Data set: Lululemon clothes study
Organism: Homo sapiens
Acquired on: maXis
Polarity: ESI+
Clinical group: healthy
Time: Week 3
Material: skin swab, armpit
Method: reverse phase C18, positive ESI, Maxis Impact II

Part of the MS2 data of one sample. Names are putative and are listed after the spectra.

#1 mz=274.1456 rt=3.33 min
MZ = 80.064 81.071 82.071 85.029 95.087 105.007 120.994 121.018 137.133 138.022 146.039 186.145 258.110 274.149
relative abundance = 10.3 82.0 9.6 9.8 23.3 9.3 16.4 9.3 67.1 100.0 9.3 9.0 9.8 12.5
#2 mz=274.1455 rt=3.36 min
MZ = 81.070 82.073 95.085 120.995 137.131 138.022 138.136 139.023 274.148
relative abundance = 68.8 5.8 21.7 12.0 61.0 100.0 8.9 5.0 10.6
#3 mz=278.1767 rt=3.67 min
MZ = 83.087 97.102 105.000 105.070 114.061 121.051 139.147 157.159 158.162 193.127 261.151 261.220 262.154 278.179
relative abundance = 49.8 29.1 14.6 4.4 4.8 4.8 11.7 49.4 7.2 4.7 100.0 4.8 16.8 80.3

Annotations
1 (274.1456): C13H24NO3S+; most likely C13H23NO3S as [M+H]+. No structure assigned.
Fragment ions: 81.071 C6H9+; 85.029 C4H5O2+; 95.087 C7H11+; 120.994 C3H5O3S+; 137.133 C10H17+; 138.022 C3H8NO3S+; 274.149 precursor
Possible structures for C13H23NO3S [M+H]+ (probability): 0.14 CC1(C)C2CCC1(C)C(NC(=O)CS(C)(=O)=O)C2 (in silico); 0.86 something else
2 (274.1455): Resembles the [M+H]+ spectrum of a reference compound (CC(C)=CCCC(C)=CCNC(CCS)C(=O)O, m/z 272.1679); the precursor differs by +O -CH2. 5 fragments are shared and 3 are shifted. Formula C13H23NO3S, [M+H]+. The formula is firmer than the structure.
Fragment ions: 81.070 C6H9+; 95.085 C7H11+; 137.131 C10H17+; 138.022 C3H8NO3S+; 274.148 precursor
3 (278.1767): The ion is C13H28NO3S+. Likely class: Carboxylic acids and derivatives.
Fragment ions: 83.087 C6H11+; 97.102 C7H13+; 105.000 C3H5O2S+; 105.070 C8H9+; 139.147 C10H19+; 157.159 C10H21O+; 193.127 C9H21O2S+ (C4H7NO lost); 261.151 C13H25O3S+ (NH3 lost); 278.179 precursor
